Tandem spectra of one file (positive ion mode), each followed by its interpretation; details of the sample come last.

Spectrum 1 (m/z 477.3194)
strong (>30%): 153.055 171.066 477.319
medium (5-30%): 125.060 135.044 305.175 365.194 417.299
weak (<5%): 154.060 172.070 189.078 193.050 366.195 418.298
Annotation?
C26H46NaO6+; most likely C26H46O6 as [M+Na]+. No structure assigned. Observed at 9.1 min.
Peak assignments: 477.319 = precursor; 417.299 = C24H42NaO4+ loss of C2H4O2; 365.194 = C18H30NaO6+; 305.175 = C16H26NaO4+; 189.078 = C8H13O5+; 171.066 = C8H11O4+; 153.055 = C8H9O3+; 125.060 = C7H9O2+
Possible structures for C26H46O6 [M+Na]+ (probability): CCCCC(CC)COC(=O)C1CCC(OC(C)=O)CC1C(=O)OCC(CC)CCCC (in silico) (6%); CCCCC(CC)COC(=O)C1CC(OC(C)=O)CC(C(=O)OCC(CC)CCCC)C1 (in silico) (4%); none of these (90%)

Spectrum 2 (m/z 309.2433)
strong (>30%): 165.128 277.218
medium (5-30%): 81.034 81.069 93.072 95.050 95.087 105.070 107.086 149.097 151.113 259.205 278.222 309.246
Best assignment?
The ion is C19H33O3+. Observed at 8.6 min.
Peak assignments: 309.246 = precursor; 277.218 = C18H29O2+ loss of CH4O; 259.205 = C18H27O+ loss of CH6O2; 165.128 = C11H17O+; 151.113 = C10H15O+; 149.097 = C10H13O+; 107.086 = C8H11+; 105.070 = C8H9+; 95.087 = C7H11+; 95.050 = C6H7O+; 93.072 = C7H9+; 81.069 = C6H9+; 81.034 = C5H5O+

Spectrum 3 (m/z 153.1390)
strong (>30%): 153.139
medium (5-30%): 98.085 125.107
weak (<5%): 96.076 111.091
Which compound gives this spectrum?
The ion is C9H17N2+. Observed at 12.1 min.
Peak assignments: 153.139 = precursor; 125.107 = C7H13N2+ loss of C2H4; 111.091 = C6H11N2+ loss of C3H6

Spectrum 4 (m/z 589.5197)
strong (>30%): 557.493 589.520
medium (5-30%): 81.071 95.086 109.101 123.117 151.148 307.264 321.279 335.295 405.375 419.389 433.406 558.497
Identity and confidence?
The ion is C38H69O4+. Observed at 9.0 min.
Peak assignments: 589.520 = precursor; 557.493 = C37H65O3+ loss of CH4O; 433.406 = C29H53O2+; 419.389 = C28H51O2+; 405.375 = C27H49O2+; 335.295 = C22H39O2+; 321.279 = C21H37O2+; 307.264 = C20H35O2+; 151.148 = C11H19+; 123.117 = C9H15+; 109.101 = C8H13+; 95.086 = C7H11+; 81.071 = C6H9+

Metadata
Listed for the study as a whole: Mus musculus, Trypanosoma cruzi
Mass spectrometer: impact
Method: LC-MS C18 positive ESI, maXis Impact
